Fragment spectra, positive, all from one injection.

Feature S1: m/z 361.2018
93.0700:26[C7H9+] 95.0857:34[C7H11+] 107.0855:33[C8H11+] 109.1012:25[C8H13+] 119.0857:30[C9H11+] 121.1012:23[C9H13+] 131.0855:26[C10H11+] 133.1012:26[C10H13+] 135.0803:23[C9H11O+] 145.1010:27[C11H13+] 149.0956:22[C10H13O+] 157.1019:22[C12H13+] 159.0807:22[C11H11O+] 159.1175:24[C12H15+] 161.0964:22[C11H13O+] 171.1170:32[C13H15+] 173.0963:26[C12H13O+] 175.1117:23[C12H15O+] 183.1169:31[C14H15+] 185.0960:24[C13H13O+] 199.1122:29[C14H15O+] 209.1333:29[C16H17+] 223.1487:25[C17H19+] 227.1430:23[C16H19O+] 241.1591:29[C17H21O+] 251.1434:22[C18H19O+] 255.1389:30[C17H19O2+] 269.1537:51[C18H21O2+ loss of C3H8O3] 283.1692:56[C19H23O2+ loss of C2H6O3] 287.1637:28[C18H23O3+ loss of C3H6O2] 301.1796:40[C19H25O3+ loss of C2H4O2] 311.1641:35[C20H23O3+ loss of CH6O2] 315.1960:27[C20H27O3+ loss of CH2O2] 329.1746:52[C20H25O4+ loss of CH4O] 343.1907:59[C21H27O4+ loss of H2O] 361.2010:100[C21H29O5+ precursor]
What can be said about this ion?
The ion is C21H29O5+. Eluted at 9.7 min.

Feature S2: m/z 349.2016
81.0701:3 105.0700:3 107.0858:4 119.0856:5[C9H11+] 121.0651:3 121.1012:3 122.0728:4 123.0805:3 131.0856:4 133.0652:4 133.1012:3 145.1014:4 147.0806:34[C10H11O+] 147.1166:3 149.0963:44[C10H13O+] 157.1013:3 159.1170:4 161.0599:5[C10H9O2+] 161.0966:4 162.1041:7 173.0964:6[C12H13O+] 175.0755:39[C11H11O2+] 187.1120:3 189.0912:26[C12H13O2+] 190.0990:100[C12H14O2+•] 222.1253:32[C13H18O3+•] 225.1643:3 257.1541:3 271.1694:6[C18H23O2+ loss of C2H6O3] 289.1802:4[C18H25O3+ loss of C2H4O2] 299.1640:3 314.1824:3 317.0037:25 317.1750:6[C19H25O4+ loss of CH4O] 331.1906:4[C20H27O4+ loss of H2O] 349.2007:7[C20H29O5+ precursor]
What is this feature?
The ion is C20H29O5+. Eluted at 9.8 min.

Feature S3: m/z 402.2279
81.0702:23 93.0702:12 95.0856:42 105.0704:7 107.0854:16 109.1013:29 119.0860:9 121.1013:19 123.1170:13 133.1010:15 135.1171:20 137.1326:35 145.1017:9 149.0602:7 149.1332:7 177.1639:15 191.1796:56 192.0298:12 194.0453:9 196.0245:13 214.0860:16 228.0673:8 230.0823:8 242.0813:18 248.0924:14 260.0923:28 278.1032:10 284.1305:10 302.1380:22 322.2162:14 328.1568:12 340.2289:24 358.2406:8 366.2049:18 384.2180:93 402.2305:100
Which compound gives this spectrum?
No annotation. Eluted at 9.8 min.

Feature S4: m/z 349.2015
81.0701:21[C6H9+] 93.0699:25[C7H9+] 95.0856:30[C7H11+] 105.0701:23[C8H9+] 107.0856:32[C8H11+] 109.0649:28[C7H9O+] 109.1012:22[C8H13+] 119.0856:27[C9H11+] 123.0809:22[C8H11O+] 131.0855:23[C10H11+] 133.1013:28[C10H13+] 137.0963:32[C9H13O+] 145.1012:26[C11H13+] 149.0963:24[C10H13O+] 157.1006:22[C12H13+] 171.1170:26[C13H15+] 173.1329:28[C13H17+] 183.1165:23[C14H15+] 187.1118:26[C13H15O+] 197.1326:22[C15H17+] 211.1490:26[C16H19+] 215.1074:21[C14H15O2+] 215.1437:21[C15H19O+] 229.1232:26[C15H17O2+] 229.1586:25[C16H21O+] 239.1430:24[C17H19O+] 253.1590:21[C18H21O+ loss of C2H8O4] 257.1533:30[C17H21O2+ loss of C3H8O3] 271.1695:38[C18H23O2+ loss of C2H6O3] 285.1846:28[C19H25O2+ loss of CH2O2 + H2O] 289.1435:36[C17H21O4+ loss of C3H8O] 289.1800:28[C18H25O3+ loss of C2H4O2] 299.1637:31[C19H23O3+ loss of CH6O2] 317.1747:41[C19H25O4+ loss of CH4O] 331.1898:36[C20H27O4+ loss of H2O] 349.2013:100[C20H29O5+ precursor]
What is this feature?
The ion is C20H29O5+. Eluted at 9.9 min.

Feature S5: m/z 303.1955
81.0701:10[C6H9+] 95.0857:12[C7H11+] 107.0855:12[C8H11+] 109.1016:9[C8H13+] 119.0856:11[C9H11+] 121.1012:12[C9H13+] 131.0856:10[C10H11+] 133.1013:13[C10H13+] 145.1019:13[C11H13+] 147.1167:10[C11H15+] 157.1012:14[C12H13+] 159.0804:9[C11H11O+] 159.1170:14[C12H15+] 161.0961:11[C11H13O+] 169.1006:10[C13H13+] 171.1176:10[C13H15+] 173.0961:13[C12H13O+] 173.1328:33[C13H17+] 183.1172:18[C14H15+] 185.1328:10[C14H17+] 187.1117:11[C13H15O+] 201.0915:10[C13H13O2+] 201.1277:14[C14H17O+] 211.1126:13 215.1428:11[C15H19O+ loss of C4H8O2] 225.1287:10 225.1644:9[C17H21+ loss of C2H6O3] 229.1216:11[C15H17O2+ loss of C4H10O] 243.1377:22[C16H19O2+ loss of C3H8O] 243.1755:12[C17H23O+ loss of C2H4O2] 257.1912:13[C18H25O+ loss of CH2O2] 271.1349:16 271.1683:18[C18H23O2+ loss of CH4O] 285.1487:14 285.1847:30[C19H25O2+ loss of H2O] 303.1954:100[C19H27O3+ precursor]
What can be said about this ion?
The ion is C19H27O3+. Eluted at 9.9 min.

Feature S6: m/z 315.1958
95.0856:17[C7H11+] 105.0337:23[C7H5O+] 109.1013:47[C8H13+] 143.0856:13[C11H11+] 145.1013:15[C11H13+] 149.0599:100[C9H9O2+] 157.1014:20[C12H13+] 159.0805:15[C11H11O+] 169.1014:14[C13H13+] 171.0807:17[C12H11O+] 171.1169:18[C13H15+] 181.1013:12[C14H13+] 183.1167:17[C14H15+] 185.0964:51[C13H13O+] 195.1171:41[C15H15+] 197.1326:24[C15H17+] 199.1118:25[C14H15O+] 203.1068:12[C13H15O2+] 209.0971:17 209.1326:24[C16H17+] 211.1121:41[C15H15O+] 213.1279:21[C15H17O+] 223.1121:80 227.1429:15[C16H19O+ loss of C4H8O2] 237.1277:24[C17H17O+ loss of C3H10O2] 241.1225:54[C16H17O2+ loss of C4H10O] 251.1798:21[C19H23+ loss of CH2O2 + H2O] 255.1386:15[C17H19O2+ loss of C3H8O] 255.1744:22[C18H23O+ loss of C2H4O2] 261.1639:29[C20H21+ loss of 3 H2O] 269.1902:22[C19H25O+ loss of CH2O2] 279.1742:45[C20H23O+ loss of 2 H2O] 283.1323:13 283.1693:17[C19H23O2+ loss of CH4O] 297.1841:71[C20H25O2+ loss of H2O] 315.1957:76[C20H27O3+ precursor]
Best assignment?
The ion is C20H27O3+. Eluted at 9.9 min.

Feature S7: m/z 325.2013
81.0700:12[C6H9+] 93.0701:17[C7H9+] 95.0855:18[C7H11+] 105.0701:14[C8H9+] 107.0856:26[C8H11+] 109.1013:53[C8H13+] 115.0392:32[C5H7O3+] 119.0857:20[C9H11+] 121.1010:15[C9H13+] 127.1117:24[C8H15O+] 131.0857:12[C10H11+] 133.1012:16[C10H13+] 135.1169:68[C10H15+] 137.0964:12[C9H13O+] 139.0755:14[C8H11O2+] 145.1016:16[C11H13+] 149.0962:17[C10H13O+] 151.0755:25[C9H11O2+] 159.0805:16[C11H11O+] 159.1171:28[C12H15+] 163.1122:11[C11H15O+] 165.0914:15[C10H13O2+] 173.0961:12[C12H13O+] 177.0913:25[C11H13O2+] 187.1481:29[C14H19+] 191.1068:69[C12H15O2+] 205.1226:20[C13H17O2+] 215.1436:15[C15H19O+] 219.1015:24 229.1594:14[C16H21O+ loss of C2H8O4] 233.1536:17[C15H21O2+ loss of C3H8O3] 237.1098:16 247.1694:100[C16H23O2+ loss of C2H6O3] 275.1642:33[C17H23O3+ loss of CH6O2] 293.1789:11 307.1935:17
Annotation?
The ion is C18H29O5+. Eluted at 9.9 min.

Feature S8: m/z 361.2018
81.0703:20[C6H9+] 93.0697:19[C7H9+] 95.0858:19[C7H11+] 105.0698:24[C8H9+] 107.0855:21[C8H11+] 109.1014:22[C8H13+] 119.0857:24[C9H11+] 121.1014:32[C9H13+] 131.0855:18[C10H11+] 133.1011:26[C10H13+] 145.1014:29[C11H13+] 149.0597:19[C9H9O2+] 149.0966:22[C10H13O+] 157.1011:26[C12H13+] 159.1168:29[C12H15+] 161.1328:23[C12H17+] 171.1173:27[C13H15+] 173.0957:25[C12H13O+] 178.0626:67[C10H10O3+•] 185.1328:19[C14H17+] 187.1124:25[C13H15O+] 205.1226:23[C13H17O2+] 209.1331:21[C16H17+] 219.1010:19[C13H15O3+] 223.1485:23[C17H19+] 227.1435:22[C16H19O+] 234.1250:21[C14H18O3+•] 241.1592:27[C17H21O+] 269.1538:34[C18H21O2+ loss of C3H8O3] 283.1692:36[C19H23O2+ loss of C2H6O3] 301.1797:41[C19H25O3+ loss of C2H4O2] 311.1633:24[C20H23O3+ loss of CH6O2] 315.1960:19[C20H27O3+ loss of CH2O2] 329.1747:39[C20H25O4+ loss of CH4O] 343.1908:28[C21H27O4+ loss of H2O] 361.2002:100[C21H29O5+ precursor]
What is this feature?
The ion is C21H29O5+. Eluted at 10.0 min.

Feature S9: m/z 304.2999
91.0543:42[C7H7+] 212.2373:25[C14H30N+ loss of C7H8] 304.2995:100[C21H38N+ precursor]
Identity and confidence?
[M]+ of C21H38N: Benzododecinium, CCCCCCCCCCCC[N+](C)(C)Cc1ccccc1, or an isomer much like it. Likely class: Benzene and substituted derivatives. Eluted at 10.1 min.
Possible structures for C21H38N [M]+ (probability): Benzododecinium, CCCCCCCCCCCC[N+](C)(C)Cc1ccccc1 97%; not listed 3%

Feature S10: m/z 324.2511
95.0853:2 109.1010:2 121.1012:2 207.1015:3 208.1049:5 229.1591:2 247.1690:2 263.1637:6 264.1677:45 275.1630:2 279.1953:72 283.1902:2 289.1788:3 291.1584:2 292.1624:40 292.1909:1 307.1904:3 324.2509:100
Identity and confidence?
Not annotated. Eluted at 10.1 min.

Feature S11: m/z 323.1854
189.0910:3 207.1017:14[C12H15O3+] 209.1537:3 263.1642:88[C16H23O3+ loss of C2H4O2] 291.1589:100[C17H23O4+ loss of CH4O] 323.1862:17[C18H27O5+ precursor]
Best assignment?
The ion is C18H27O5+. Eluted at 10.2 min.

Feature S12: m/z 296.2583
79.0545:8[C6H7+] 81.0701:30[C6H9+] 83.0857:10[C6H11+] 91.0544:6[C7H7+] 93.0699:12[C7H9+] 95.0855:33[C7H11+] 97.0649:4 97.1013:6[C7H13+] 107.0857:10[C8H11+] 109.1013:41[C8H13+] 119.0857:15[C9H11+] 121.1012:9[C9H13+] 123.1168:14[C9H15+] 127.1118:98[C8H15O+] 131.0856:4[C10H11+] 133.1010:6[C10H13+] 135.1168:37[C10H15+] 137.0964:12[C9H13O+] 137.1326:5[C10H17+] 145.1015:2 147.1171:5[C11H15+] 149.1326:5[C11H17+] 153.1273:18[C10H17O+] 155.1431:5[C10H19O+] 159.1173:6[C12H15+] 161.1324:2 169.1225:51[C10H17O2+] 170.1540:7[C10H20NO+] 173.1329:5 181.1585:5[C12H21O+] 195.1745:5[C13H23O+] 233.2268:5[C17H29+ loss of CH5NO2] 243.2099:8[C18H27+ loss of 2 H2O + NH3] 261.2214:18[C18H29O+ loss of H2O + NH3] 279.2317:100[C18H31O2+ loss of NH3] 296.2585:26[C18H34NO2+ precursor]
What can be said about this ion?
The ion is C18H34NO2+. Eluted at 10.2 min.

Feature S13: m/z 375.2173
81.0702:25[C6H9+] 93.0699:21[C7H9+] 95.0855:24[C7H11+] 105.0697:24[C8H9+] 107.0856:26[C8H11+] 109.0648:33[C7H9O+] 109.1014:28[C8H13+] 115.0393:18[C5H7O3+] 119.0860:23[C9H11+] 121.1010:23[C9H13+] 133.1014:22[C10H13+] 135.0803:19[C9H11O+] 135.1172:20[C10H15+] 145.1011:23[C11H13+] 149.0962:19[C10H13O+] 157.1012:24[C12H13+] 159.1170:28[C12H15+] 161.0964:21[C11H13O+] 171.1171:19[C13H15+] 173.0959:24[C12H13O+] 173.1326:19[C13H17+] 183.1172:20[C14H15+] 189.0915:39[C12H13O2+] 199.1124:21[C14H15O+] 215.1072:19[C14H15O2+] 215.1435:18[C15H19O+] 223.1485:21[C17H19+] 283.1687:26[C19H23O2+ loss of C3H8O3] 294.1774:21 297.1857:34[C20H25O2+ loss of C2H6O3] 315.1952:21[C20H27O3+ loss of C2H4O2] 325.1795:30[C21H25O3+ loss of CH6O2] 339.1952:18[C22H27O3+ loss of 2 H2O] 343.1899:42[C21H27O4+ loss of CH4O] 357.2068:31[C22H29O4+ loss of H2O] 375.2166:100[C22H31O5+ precursor]
What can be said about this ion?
The ion is C22H31O5+. Eluted at 10.2 min.

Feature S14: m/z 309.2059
79.0544:2 81.0703:3 83.0857:5[C6H11+] 85.0285:82[C4H5O2+] 87.0442:13[C4H7O2+] 95.0855:4 107.0856:3 109.1013:3 115.0390:93[C5H7O3+] 119.0857:6[C9H11+] 121.1011:4 123.0806:3 133.0648:39[C9H9O+] 133.1012:11[C10H13+] 137.0599:6[C8H9O2+] 137.0961:3 147.1168:5[C11H15+] 151.1118:4 157.1014:4 161.0962:10[C11H13O+] 165.0549:13[C9H9O3+] 171.1167:2 175.1119:31[C12H15O+] 179.1068:7[C11H15O2+] 193.1224:25[C12H17O2+] 197.0810:3 203.1068:13 221.1174:100[C13H17O3+ loss of C5H12O] 239.1280:3 249.1852:7[C16H25O2+ loss of C2H4O2] 253.1436:25[C14H21O4+ loss of C4H8] 259.1689:3 263.2017:3 277.1797:7[C17H25O3+ loss of CH4O] 281.2114:8[C17H29O3+ loss of CO] 291.1378:30
What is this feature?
The ion is C18H29O4+. Eluted at 10.3 min.

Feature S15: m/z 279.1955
119.0855:3 131.0855:4 145.1012:21[C11H13+] 159.1169:21[C12H15+] 163.1120:3 173.1325:2 191.1066:13[C12H15O2+ loss of C5H12O] 201.1637:25[C15H21+ loss of C2H6O3] 205.1226:8[C13H17O2+ loss of C4H10O] 219.1743:6[C15H23O+ loss of C2H4O2] 247.1692:100[C16H23O2+ loss of CH4O] 279.1957:5[C17H27O3+ precursor]
What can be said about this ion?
The ion is C17H27O3+. Eluted at 10.3 min.

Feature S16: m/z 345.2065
81.0699:22[C6H9+] 83.0857:19[C6H11+] 93.0699:19[C7H9+] 95.0855:24[C7H11+] 97.1012:14[C7H13+] 105.0698:13[C8H9+] 107.0853:25[C8H11+] 109.1013:16[C8H13+] 111.0804:18[C7H11O+] 119.0855:14[C9H11+] 121.1014:21[C9H13+] 123.0803:13[C8H11O+] 123.1167:20[C9H15+] 125.0965:17[C8H13O+] 133.1015:16[C10H13+] 135.1167:14[C10H15+] 145.1012:16[C11H13+] 157.1010:13[C12H13+] 171.1169:27[C13H15+] 185.1321:14[C14H17+] 209.1332:13[C16H17+] 211.1115:13[C15H15O+] 213.1277:17[C15H17O+] 225.1636:15[C17H21+] 241.1224:54[C16H17O2+] 253.1572:18 263.2008:16[C17H27O2+ loss of C4H2O2] 267.1754:17[C19H23O+ loss of C2H6O3] 271.1692:22[C18H23O2+ loss of C3H6O2] 285.1846:22[C19H25O2+ loss of C2H4O2] 295.1686:21[C20H23O2+ loss of CH6O2] 296.2301:19 313.1446:15 313.1792:96[C20H25O3+ loss of CH4O] 327.1948:17[C21H27O3+ loss of H2O] 345.2061:100[C21H29O4+ precursor]
What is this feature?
The ion is C21H29O4+. Eluted at 10.3 min.

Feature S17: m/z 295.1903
93.0699:2 95.0855:4 107.0858:3 111.0438:3 115.0390:2 119.0855:2 121.1014:2 123.0804:12[C8H11O+] 133.1012:2 137.0957:3 153.0547:5[C8H9O3+] 161.0963:7[C11H13O+] 162.0995:11 165.0548:4 165.0911:100[C10H13O2+] 166.0582:4 175.1124:3 176.1156:3 179.1070:5[C11H15O2+] 179.1430:8[C12H19O+] 180.1096:2 203.1064:6 203.1426:2 204.1101:15 207.1016:42[C12H15O3+ loss of C5H12O] 221.1191:14 221.1537:68[C14H21O2+ loss of C3H6O2] 222.1208:35 225.1117:5[C12H17O4+ loss of C5H10] 235.1697:3 239.1278:78[C13H19O4+ loss of C4H8] 263.1639:14[C16H23O3+ loss of CH4O] 263.1996:3 295.1900:42[C17H27O4+ precursor]
Annotation?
Likely formula C17H26O4 ([M+H]+, ion C17H27O4+). Eluted at 10.4 min.

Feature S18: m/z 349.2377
81.0701:23[C6H9+] 83.0492:14[C5H7O+] 93.0699:23[C7H9+] 95.0856:24[C7H11+] 105.0699:18[C8H9+] 107.0855:27[C8H11+] 109.0648:16[C7H9O+] 109.1013:61[C8H13+] 115.0388:15[C5H7O3+] 119.0856:30[C9H11+] 121.1012:20[C9H13+] 123.1170:19[C9H15+] 133.1011:49[C10H13+] 135.1168:16[C10H15+] 143.0854:17[C11H11+] 145.1010:24[C11H13+] 147.0804:26[C10H11O+] 147.1174:18[C11H15+] 151.1116:15[C10H15O+] 161.0961:47[C11H13O+] 171.1172:15[C13H15+] 173.1328:14[C13H17+] 179.1065:16[C11H15O2+] 189.0910:28[C12H13O2+] 207.1023:23[C12H15O3+] 211.1482:15 225.1102:23 233.1540:14[C15H21O2+] 247.1684:16[C16H23O2+] 257.1548:17 299.1655:15 299.2015:20[C20H27O2+ loss of CH6O2] 317.1753:24 317.2122:27[C20H29O3+ loss of CH4O] 331.2256:22[C21H31O3+ loss of H2O] 349.2371:100[C21H33O4+ precursor]
Which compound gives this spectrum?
The ion is C21H33O4+. Eluted at 10.4 min.

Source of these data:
Source given for the study: environmental samples
Instrument: Q Exactive
Sample: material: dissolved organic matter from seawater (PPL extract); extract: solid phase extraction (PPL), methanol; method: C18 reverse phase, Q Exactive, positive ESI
Study: Lab ETNP 2017 and 2018
